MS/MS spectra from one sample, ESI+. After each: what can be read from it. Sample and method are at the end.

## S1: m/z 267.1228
  119.086,33 (C9H11+ (loss of C5H8O5))
  121.101,27 (C9H13+ (loss of C5H6O5))
  131.086,31 (C10H11+ (loss of C4H8O5))
  133.101,37 (C10H13+ (loss of C4H6O5))
  145.101,86 (C11H13+ (loss of C3H6O5))
  149.096,35 (C10H13O+ (loss of C4H6O4))
  161.096,54 (C11H13O+ (loss of C3H6O4))
  163.039,42 (C9H7O3+ (loss of C5H12O2))
  163.112,22 (C11H15O+ (loss of C3H4O4))
  165.091,100 (C10H13O2+ (loss of C4H6O3))
  189.091,89 (C12H13O2+ (loss of C2H6O3))
  193.086,26 (C11H13O3+ (loss of C3H6O2))
  205.123,69 (C13H17O2+ (loss of CH2O3))
  207.102,34 (C12H15O3+ (loss of C2H4O2))
  221.117,75 (C13H17O3+ (loss of CH2O2))
  235.097,29 (C13H15O4+ (loss of CH4O))
  249.149,27
  267.123,23 (C14H19O5+ (precursor))
Call: Composition C14H19O5+; not identified further. Observed at 8.5 min.

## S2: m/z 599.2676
  97.101,2 (C7H13+)
  101.060,3 (C5H9O2+)
  107.085,2 (C8H11+)
  111.044,11 (C6H7O2+)
  127.039,2 (C6H7O3+)
  129.054,3 (C6H9O3+)
  169.047,7 (C6H10NaO4+)
  169.087,2 (C9H13O3+)
  187.097,9 (C9H15O4+)
  209.079,5 (C9H14NaO4+)
  227.089,12 (C9H16NaO5+)
  245.139,4 (C12H21O5+)
  267.121,3 (C12H20NaO5+)
  355.136,18 (C15H24NaO8+)
  395.169,9 (C18H28NaO8+)
  413.179,17 (C18H30NaO9+ (loss of C9H14O4))
  453.210,7 (C21H34NaO9+ (loss of C6H10O4))
  599.268,100 (C27H44NaO13+ (precursor))
Call: C27H44NaO13+; most likely C27H44O13 as [M+Na]+. No structure assigned. Class: Carboxylic acids and derivatives. Observed at 8.5 min.

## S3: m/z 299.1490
  145.101,25 (C11H13+ (loss of C4H10O6))
  149.096,26 (C10H13O+ (loss of C5H10O5))
  161.096,18 (C11H13O+ (loss of C4H10O5))
  165.091,100 (C10H13O2+ (loss of C5H10O4))
  169.050,14 (C8H9O4+ (loss of C7H14O2))
  179.107,12 (C11H15O2+ (loss of C4H8O4))
  189.091,50 (C12H13O2+ (loss of C3H10O4))
  191.107,13 (C12H15O2+ (loss of C3H8O4))
  193.086,35 (C11H13O3+ (loss of C4H10O3))
  205.122,55 (C13H17O2+ (loss of C2H6O4))
  211.060,14 (C10H11O5+ (loss of C5H12O))
  221.117,46 (C13H17O3+ (loss of C2H6O3))
  223.133,13 (C13H19O3+ (loss of C2H4O3))
  225.112,64 (C12H17O4+ (loss of C3H6O2))
  235.097,29 (C13H15O4+ (loss of C2H8O2))
  243.086,12 (C11H15O6+ (loss of C4H8))
  249.112,29 (C14H17O4+ (loss of CH6O2))
  267.123,25 (C14H19O5+ (loss of CH4O))
Call: C15H23O6+; most likely C15H22O6 as [M+H]+. No structure assigned. Observed at 8.5 min.

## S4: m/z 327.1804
  97.065,30 (C6H9O+)
  107.086,10 (C8H11+)
  165.091,10 (C10H13O2+ (loss of C7H14O4))
  179.107,10 (C11H15O2+ (loss of C6H12O4))
  193.086,11 (C11H13O3+ (loss of C6H14O3))
  195.102,59 (C11H15O3+ (loss of C6H12O3))
  207.102,11 (C12H15O3+ (loss of C5H12O3))
  211.133,11 (C12H19O3+ (loss of C5H8O3))
  213.112,18 (C11H17O4+ (loss of C6H10O2))
  213.196,39
  225.112,65 (C12H17O4+ (loss of C5H10O2))
  245.154,22 (C16H21O2+ (loss of CH6O4))
  253.107,26 (C13H17O5+ (loss of C4H10O))
  263.164,100 (C16H23O3+ (loss of CH2O2 + H2O))
  281.175,15 (C16H25O4+ (loss of CH2O2))
  291.159,39 (C17H23O4+ (loss of 2 H2O))
  309.170,69 (C17H25O5+ (loss of H2O))
  327.185,12
Call: C17H27O6+; most likely C17H26O6 as [M+H]+. No structure assigned. Observed at 7.9 min.

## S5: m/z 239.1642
  81.070,64 (C6H9+ (loss of C8H14O3))
  93.070,51 (C7H9+ (loss of C7H14O3))
  95.086,94 (C7H11+ (loss of C7H12O3))
  107.086,43 (C8H11+ (loss of C6H12O3))
  109.101,64 (C8H13+ (loss of C6H10O3))
  119.086,97 (C9H11+ (loss of C5H12O3))
  121.101,47 (C9H13+ (loss of C5H10O3))
  123.080,71 (C8H11O+ (loss of C6H12O2))
  133.101,63 (C10H13+ (loss of C4H10O3))
  137.096,54 (C9H13O+ (loss of C5H10O2))
  175.148,100 (C13H19+ (loss of CH2O2 + H2O))
  179.107,53
  183.102,48
  193.159,45 (C13H21O+ (loss of CH2O2))
  203.143,45 (C14H19O+ (loss of 2 H2O))
  207.102,64
  221.154,77 (C14H21O2+ (loss of H2O))
  239.164,71 (C14H23O3+ (precursor))
Call: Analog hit: 5-hydroxyculmorin | CC1(C)C(O)CCC2(C)C3C(O)CC2(C)C(O)C31 | [M+H-H2O]+ | delta +1.9793 | +O -CH2. Ion formula C14H23O3+. The link is tentative. Observed at 8.5 min.

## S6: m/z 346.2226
  153.055,3
  163.112,4 (C11H15O+ (loss of C6H17NO5))
  173.096,3
  191.107,10
  195.102,5
  209.117,22
  237.185,5 (C15H25O2+ (loss of C2H7NO4))
  247.169,6 (C16H23O2+ (loss of CH9NO4))
  265.180,100 (C16H25O3+ (loss of CH7NO3))
  275.164,4
  293.175,30 (C17H25O4+ (loss of 2 H2O + NH3))
  311.185,84 (C17H27O5+ (loss of H2O + NH3))
Call: C17H32NO6+; most likely C17H28O6 as [M+NH4]+. No structure assigned. Observed at 8.2 min.

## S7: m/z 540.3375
  81.034,40 (C5H5O+)
  81.070,33 (C6H9+)
  85.029,13 (C4H5O2+)
  85.065,62 (C5H9O+)
  85.101,15 (C6H13+)
  95.086,45 (C7H11+)
  97.028,28 (C5H5O2+)
  109.029,90 (C6H5O2+)
  109.101,27 (C8H13+)
  123.117,11 (C9H15+)
  127.039,100 (C6H7O3+)
  155.143,31 (C10H19O+)
  187.060,20 (C8H11O5+)
  197.190,13 (C13H25O+)
  229.107,29 (C11H17O5+)
  299.186,29
  383.243,47
  401.253,39
Call: C25H50NO11+; most likely C25H46O11 as [M+NH4]+. No structure assigned. Observed at 9.5 min.

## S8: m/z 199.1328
  81.070,9 (C6H9+ (loss of C5H10O3))
  93.070,8 (C7H9+ (loss of C4H10O3))
  95.086,6 (C7H11+ (loss of C4H8O3))
  97.101,5 (C7H13+ (loss of C4H6O3))
  107.086,19 (C8H11+ (loss of C3H8O3))
  111.044,20 (C6H7O2+ (loss of C5H12O))
  121.101,100 (C9H13+ (loss of C2H6O3))
  123.117,7 (C9H15+ (loss of C2H4O3))
  125.060,6 (C7H9O2+ (loss of C4H10O))
  125.096,11 (C8H13O+ (loss of C3H6O2))
  139.112,23 (C9H15O+ (loss of C2H4O2))
  149.096,7 (C10H13O+ (loss of CH6O2))
  157.122,3
  158.154,5
  167.107,32 (C10H15O2+ (loss of CH4O))
  199.133,4 (C11H19O3+ (precursor))
Call: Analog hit: Methyl jasmonate | CCC=CCC1C(=O)CCC1CC(=O)OC | [M+H]+ | delta -26.0157 | -C2H2. That gives C11H18O3 ([M+H]+). Treat the relationship as a lead only. Observed at 8.0 min.

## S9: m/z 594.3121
  83.049,6 (C5H7O+)
  95.086,3
  101.060,11 (C5H9O2+)
  111.044,35 (C6H7O2+)
  129.055,14 (C6H9O3+)
  147.065,3
  169.086,13 (C9H13O3+)
  187.097,100 (C9H15O4+)
  227.128,8 (C12H19O4+)
  245.139,45 (C12H21O5+)
  373.186,32 (C18H29O8+)
  431.228,8 (C21H35O9+ (loss of C6H13NO4))
  559.276,16 (C27H43O12+ (loss of H2O + NH3))
Call: C27H48NO13+; most likely C27H44O13 as [M+NH4]+. No structure assigned. Class: Carboxylic acids and derivatives. Observed at 8.5 min.

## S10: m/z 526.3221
  81.034,21 (C5H5O+)
  81.070,8 (C6H9+)
  83.086,9 (C6H11+)
  85.101,10 (C6H13+)
  95.086,29 (C7H11+)
  97.028,10 (C5H5O2+)
  99.044,6 (C5H7O2+)
  103.039,5 (C4H7O3+)
  109.029,93 (C6H5O2+)
  109.101,23 (C8H13+)
  123.117,6 (C9H15+)
  127.039,100 (C6H7O3+)
  169.050,12 (C8H9O4+)
  183.175,33 (C12H23O+)
  187.060,17 (C8H11O5+)
  327.217,15
  369.228,47
  387.238,32
Call: C24H48NO11+; most likely C24H44O11 as [M+NH4]+. No structure assigned. Class: Saccharolipids. Observed at 9.4 min.

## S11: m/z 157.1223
  81.070,3 (C6H9+ (loss of C3H8O2))
  83.049,2 (C5H7O+ (loss of C4H10O))
  83.086,4 (C6H11+ (loss of C3H6O2))
  85.101,15 (C6H13+ (loss of C3H4O2))
  93.070,9 (C7H9+ (loss of C2H8O2))
  95.086,7 (C7H11+ (loss of C2H6O2))
  97.065,16 (C6H9O+ (loss of C3H8O))
  97.101,6 (C7H13+ (loss of C2H4O2))
  111.081,18 (C7H11O+ (loss of C2H6O))
  111.117,3 (C8H15+ (loss of CH2O2))
  113.096,5 (C7H13O+ (loss of C2H4O))
  121.101,4 (C9H13+ (loss of 2 H2O))
  129.070,3
  129.091,11 (C7H13O2+ (loss of C2H4))
  139.075,3
  139.112,5 (C9H15O+ (loss of H2O))
  142.078,5
  157.123,100 (C9H17O2+ (precursor))
Call: Composition C9H17O2+; not identified further. Observed at 8.1 min.

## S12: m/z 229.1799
  81.070,7 (C6H9+ (loss of C7H16O3))
  83.086,7 (C6H11+ (loss of C7H14O3))
  95.086,32 (C7H11+ (loss of C6H14O3))
  99.080,4 (C6H11O+ (loss of C7H14O2))
  109.101,3 (C8H13+ (loss of C5H12O3))
  123.080,33 (C8H11O+ (loss of C5H14O2))
  127.112,4 (C8H15O+ (loss of C5H10O2))
  137.133,40 (C10H17+ (loss of C3H8O3))
  139.112,5
  141.091,74 (C8H13O2+ (loss of C5H12O))
  151.148,11 (C11H19+ (loss of C2H6O3))
  155.143,100 (C10H19O+ (loss of C3H6O2))
  169.159,21 (C11H21O+ (loss of C2H4O2))
  197.154,94 (C12H21O2+ (loss of CH4O))
Call: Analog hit: Methyl jasmonate | CCC=CCC1C(=O)CCC1CC(=O)OC | [M+H]+ | delta +4.0313 | +H4. Formula C13H24O3, [M+H]+. Treat the relationship as a lead only. Observed at 9.5 min.

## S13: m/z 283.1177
  95.086,10 (C7H11+ (loss of C7H8O6))
  109.101,10 (C8H13+ (loss of C6H6O6))
  121.101,9 (C9H13+ (loss of C5H6O6))
  153.091,10 (C9H13O2+ (loss of C5H6O4))
  167.107,12 (C10H15O2+ (loss of C4H4O4))
  177.091,12 (C11H13O2+ (loss of C3H6O4))
  181.087,9
  181.122,83 (C11H17O2+ (loss of C3H2O4))
  183.102,25 (C10H15O3+ (loss of C4H4O3))
  195.102,24 (C11H15O3+ (loss of C3H4O3))
  205.086,11 (C12H13O3+ (loss of C2H6O3))
  207.102,14 (C12H15O3+ (loss of C2H4O3))
  233.081,13 (C13H13O4+ (loss of CH6O2))
  247.170,12
  251.092,100 (C13H15O5+ (loss of CH4O))
  265.107,96 (C14H17O5+ (loss of H2O))
  265.180,23
  283.117,63 (C14H19O6+ (precursor))
Call: C14H19O6+; most likely C14H18O6 as [M+H]+. No structure assigned. Observed at 8.9 min.

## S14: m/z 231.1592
  81.070,5 (C6H9+ (loss of C6H14O4))
  93.070,4
  95.086,4
  97.101,4 (C7H13+ (loss of C5H10O4))
  107.086,13 (C8H11+ (loss of C4H12O4))
  111.044,18 (C6H7O2+ (loss of C6H16O2))
  115.075,8 (C6H11O2+ (loss of C6H12O2))
  117.091,4 (C6H13O2+ (loss of C6H10O2))
  121.101,86 (C9H13+ (loss of C3H10O4))
  123.117,6 (C9H15+ (loss of C3H8O4))
  125.060,4 (C7H9O2+ (loss of C5H14O2))
  125.096,10 (C8H13O+ (loss of C4H10O3))
  131.070,100 (C6H11O3+ (loss of C6H12O))
  139.112,20 (C9H15O+ (loss of C3H8O3))
  149.096,7 (C10H13O+ (loss of C2H10O3))
  157.122,5 (C9H17O2+ (loss of C3H6O2))
  167.107,69 (C10H15O2+ (loss of C2H8O2))
  199.133,39 (C11H19O3+ (loss of CH4O))
Call: C12H23O4+; most likely C12H22O4 as [M+H]+. No structure assigned. Observed at 8.0 min.

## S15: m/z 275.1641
  107.086,8 (C8H11+ (loss of C9H12O3))
  121.101,11 (C9H13+ (loss of C8H10O3))
  149.096,68 (C10H13O+ (loss of C7H10O2))
  159.117,16 (C12H15+ (loss of C5H8O3))
  165.091,8 (C10H13O2+ (loss of C7H10O))
  173.096,8 (C12H13O+ (loss of C5H10O2))
  175.112,11 (C12H15O+ (loss of C5H8O2))
  187.112,15 (C13H15O+ (loss of C4H8O2))
  187.148,19 (C14H19+ (loss of C3H4O3))
  199.148,14
  201.164,39 (C15H21+ (loss of C2H2O3))
  215.143,26 (C15H19O+ (loss of C2H4O2))
  219.102,23 (C13H15O3+ (loss of C4H8))
  229.159,88 (C16H21O+ (loss of CH2O2))
  233.117,16
  247.170,11 (C16H23O2+ (loss of CO))
  257.154,46 (C17H21O2+ (loss of H2O))
  275.164,100 (C17H23O3+ (precursor))
Call: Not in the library, but it fragments like Terrecyclic Acid (C=C1C(=O)CC2C3CCC(C(=O)O)C12CC3(C)C) offset by +26.0157 = +C2H2. So [M+H]+ of C17H22O3. The scaffold is a hypothesis. Observed at 9.0 min.

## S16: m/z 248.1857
  111.044,5 (C6H7O2+ (loss of C6H19NO2))
  111.080,8 (C7H11O+ (loss of C5H15NO3))
  121.101,22 (C9H13+ (loss of C3H13NO4))
  129.091,20 (C7H13O2+ (loss of C5H13NO2))
  131.070,39 (C6H11O3+ (loss of C6H15NO))
  139.075,10
  139.112,6 (C9H15O+ (loss of C3H11NO3))
  157.086,30
  167.107,35 (C10H15O2+ (loss of C2H11NO2))
  175.097,36 (C8H15O4+ (loss of C4H11N))
  185.154,7 (C11H21O2+ (loss of CH5NO2))
  199.133,100 (C11H19O3+ (loss of CH7NO))
  231.159,9 (C12H23O4+ (loss of NH3))
Call: C12H26NO4+; most likely C12H22O4 as [M+NH4]+. No structure assigned. Observed at 8.0 min.

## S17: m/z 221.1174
  81.070,3
  99.008,5
  119.049,4 (C8H7O+ (loss of C5H10O2))
  137.060,5 (C8H9O2+ (loss of C5H8O))
  165.055,100 (C9H9O3+ (loss of C4H8))
  175.112,5 (C12H15O+ (loss of CH2O2))
  203.107,21 (C13H15O2+ (loss of H2O))
  221.117,11 (C13H17O3+ (precursor))
Call: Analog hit: 1-[3-hydroxy-2-(2-hydroxypropan-2-yl)-2,3-dihydro-1-benzofuran-5-yl]ethanone | CC(=O)c1ccc2c(c1)C(O)C(C(C)(C)O)O2 | [M+H]+ | delta -15.9949 | -O. So [M+H]+ of C13H16O3. The scaffold is a hypothesis. Observed at 8.9 min.

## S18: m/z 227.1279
  81.070,7 (C6H9+ (loss of C6H10O4))
  93.070,11 (C7H9+ (loss of C5H10O4))
  107.086,100 (C8H11+ (loss of C4H8O4))
  109.065,12 (C7H9O+ (loss of C5H10O3))
  109.101,29 (C8H13+ (loss of C4H6O4))
  111.080,8 (C7H11O+ (loss of C5H8O3))
  121.101,30 (C9H13+ (loss of C3H6O4))
  123.080,59 (C8H11O+ (loss of C4H8O3))
  123.117,6 (C9H15+ (loss of C3H4O4))
  133.101,9 (C10H13+ (loss of C2H6O4))
  137.096,8
  149.096,89 (C10H13O+ (loss of C2H6O3))
  151.112,41 (C10H15O+ (loss of C2H4O3))
  153.091,6 (C9H13O2+ (loss of C3H6O2))
  167.107,47 (C10H15O2+ (loss of C2H4O2))
  177.091,16 (C11H13O2+ (loss of CH6O2))
  195.102,41 (C11H15O3+ (loss of CH4O))
  213.112,14
Call: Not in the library, but it fragments like Methyl jasmonate (CCC=CCC1C(=O)CCC1CC(=O)OC) offset by +1.9793 = +O -CH2. Likely C12H18O4, observed as [M+H]+. The formula is firmer than the structure. Observed at 8.2 min.

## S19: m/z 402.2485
  81.070,17 (C6H9+)
  83.086,18 (C6H11+)
  95.086,23 (C7H11+)
  97.065,16 (C6H9O+)
  107.085,18 (C8H11+)
  109.101,22 (C8H13+)
  111.081,17 (C7H11O+)
  121.101,17 (C9H13+)
  123.081,22 (C8H11O+)
  123.117,26 (C9H15+)
  139.076,16 (C8H11O2+)
  237.112,20
  265.143,18
  277.180,25 (C17H25O3+ (loss of C3H11NO4))
  293.175,51 (C17H25O4+ (loss of C3H11NO3))
  307.190,18 (C18H27O4+ (loss of C2H9NO3))
  321.170,40 (C18H25O5+ (loss of C2H11NO2))
  353.197,100 (C19H29O6+ (loss of CH7NO))
Call: C20H36NO7+; most likely C20H32O7 as [M+NH4]+. No structure assigned. Observed at 9.6 min.

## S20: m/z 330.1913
  102.091,4
  109.101,8 (C8H13+)
  127.075,17 (C7H11O2+)
  137.096,10 (C9H13O+ (loss of C7H15NO5))
  165.091,100 (C10H13O2+ (loss of C6H15NO4))
  193.086,4
  211.097,37 (C11H15O4+ (loss of C5H13NO2))
  263.164,4
  269.267,10
  281.175,5
  312.326,7
Call: C16H28NO6+; most likely C16H24O6 as [M+NH4]+. No structure assigned. Observed at 9.3 min.
Candidates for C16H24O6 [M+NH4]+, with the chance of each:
- Aspergispone H, CCC1=C(OC)C(C)(O)C(=O)C(C)(OC(=O)C(C)CC)C1=O, p=5%
- Aspergispone G, CCC(C)C(=O)OC1(C)C(=O)C(C)=C(OC)C(O)(CC)C1=O, p=5%
- other, p=90%

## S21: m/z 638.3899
  107.086,3
  109.028,5 (C6H5O2+)
  149.096,14 (C10H13O+)
  191.107,6 (C12H15O2+)
  201.164,6 (C15H21+)
  215.143,4
  219.102,6 (C13H15O3+)
  229.159,30 (C16H21O+)
  231.174,5 (C16H23O+)
  233.117,3
  247.169,20 (C16H23O2+)
  249.185,3
  257.154,17 (C17H21O2+)
  265.180,5 (C16H25O3+)
  275.164,76 (C17H23O3+)
  293.175,89 (C17H25O4+)
  311.185,100 (C17H27O5+)
  328.212,30 (C17H30NO5+)
Call: Composition C34H56NO10+; not identified further. Observed at 9.0 min.

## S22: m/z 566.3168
  81.034,10 (C5H5O+)
  81.070,7 (C6H9+)
  83.086,7 (C6H11+)
  93.070,5 (C7H9+)
  103.039,13 (C4H7O3+)
  107.086,5 (C8H11+)
  109.029,51 (C6H5O2+)
  127.039,100 (C6H7O3+)
  145.050,4
  149.133,13 (C11H17+)
  167.143,7 (C11H19O+)
  169.050,23 (C8H9O4+)
  187.060,23 (C8H11O5+)
  243.087,19 (C11H15O6+)
  257.101,4 (C12H17O6+)
  353.196,4
  367.212,4
  427.233,12
Call: C26H48NO12+; most likely C26H44O12 as [M+NH4]+. No structure assigned. Class: Saccharolipids. Observed at 9.4 min.

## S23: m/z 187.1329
  109.101,100 (C8H13+ (loss of C2H6O3))
  127.112,25 (C8H15O+ (loss of C2H4O2))
  137.096,9 (C9H13O+ (loss of CH6O2))
  155.107,16 (C9H15O2+ (loss of CH4O))
Call: Composition C10H19O3+; not identified further. Observed at 7.9 min.

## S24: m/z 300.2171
  121.065,29 (C8H9O+ (loss of C8H21NO3))
  149.096,100 (C10H13O+ (loss of C6H17NO3))
  207.138,9 (C13H19O2+ (loss of C3H11NO2))
  209.117,17
  269.267,5
  283.191,3
Call: C16H30NO4+; most likely C16H26O4 as [M+NH4]+. No structure assigned. Observed at 9.2 min.

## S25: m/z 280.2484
  89.060,100
  107.070,5 (C4H11O3+ (loss of C10H23NO))
  133.086,34
  151.097,75 (C6H15O4+ (loss of C8H19N))
  201.185,5 (C12H25O2+ (loss of C2H9NO2))
  263.164,5
  263.222,43 (C14H31O4+ (loss of NH3))
Call: C14H34NO4+; most likely C14H30O4 as [M+NH4]+. No structure assigned. Class: Organooxygen compounds. Observed at 9.4 min.
Candidates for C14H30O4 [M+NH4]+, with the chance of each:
- 2-[2-(2-octoxyethoxy)ethoxy]ethanol, CCCCCCCCOCCOCCOCCO, p=43%
- other, p=57%

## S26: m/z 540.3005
  81.034,10 (C5H5O+)
  81.070,13 (C6H9+)
  97.029,5 (C5H5O2+)
  99.044,4 (C5H7O2+)
  103.039,6 (C4H7O3+)
  109.029,69 (C6H5O2+)
  123.117,8 (C9H15+)
  127.039,100 (C6H7O3+)
  141.127,20 (C9H17O+)
  169.050,17 (C8H9O4+)
  183.065,6 (C9H11O4+)
  187.060,8 (C8H11O5+)
  230.248,13 (C14H32NO+)
  243.086,24 (C11H15O6+)
  244.264,5 (C15H34NO+)
  341.196,5
  383.243,6 (C21H35O6+ (loss of C3H11NO6))
  401.217,13
Call: C24H46NO12+; most likely C24H42O12 as [M+NH4]+. No structure assigned. Class: Saccharolipids. Observed at 8.8 min.

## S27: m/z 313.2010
  83.086,19 (C6H11+)
  97.101,16 (C7H13+)
  101.023,25 (C4H5O3+)
  133.101,19 (C10H13+ (loss of C7H16O5))
  137.060,15 (C8H9O2+ (loss of C9H20O3))
  153.055,14 (C8H9O3+ (loss of C9H20O2))
  165.055,26 (C9H9O3+ (loss of C8H20O2))
  175.112,19
  179.107,30 (C11H15O2+ (loss of C6H14O3))
  183.065,20 (C9H11O4+ (loss of C8H18O))
  193.123,52 (C12H17O2+ (loss of C5H12O3))
  221.118,54
  225.112,20 (C12H17O4+ (loss of C5H12O))
  239.128,64 (C13H19O4+ (loss of C4H10O))
  249.186,24 (C16H25O2+ (loss of CH2O2 + H2O))
  267.196,100 (C16H27O3+ (loss of CH2O2))
  277.173,32
  295.191,25 (C17H27O4+ (loss of H2O))
Call: Composition C17H29O5+; not identified further. Observed at 8.7 min.

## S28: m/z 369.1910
  111.044,5 (C6H7O2+)
  153.055,9 (C8H9O3+)
  181.050,5 (C9H9O4+ (loss of C10H20O3))
  181.122,3
  191.107,5 (C12H15O2+ (loss of C7H14O5))
  209.117,100 (C12H17O3+ (loss of C7H12O4))
  237.112,89 (C13H17O4+ (loss of C6H12O3))
  293.175,8 (C17H25O4+ (loss of C2H4O3))
  313.128,10 (C15H21O7+ (loss of C4H8))
  369.190,5 (C19H29O7+ (precursor))
Call: Best ion formula, uncertain: C19H29O7+. Observed at 9.3 min.

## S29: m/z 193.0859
  81.070,4
  93.070,3
  95.086,5 (C7H11+ (loss of C4H2O3))
  105.070,8 (C8H9+ (loss of C3H4O3))
  107.086,4
  109.065,5 (C7H9O+ (loss of C4H4O2))
  109.101,16 (C8H13+ (loss of C3O3))
  111.081,3
  119.086,9 (C9H11+ (loss of C2H2O3))
  123.080,7 (C8H11O+ (loss of C3H2O2))
  133.101,4
  137.096,5 (C9H13O+ (loss of C2O2))
  147.117,16
  151.075,5 (C9H11O2+ (loss of C2H2O))
  165.091,100 (C10H13O2+ (loss of CO))
  165.128,4
  175.112,5
  193.086,33 (C11H13O3+ (precursor))
Call: Composition C11H13O3+; not identified further. Observed at 8.4 min.

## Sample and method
Source given for the study: Ocean Environmental Samples
Acquired on: Q Exactive
Run details: method: Q Exactive LC-MS
Project: 220420 PlumesBlooms EnvMetabOrbi
Keywords: Ocean
Repository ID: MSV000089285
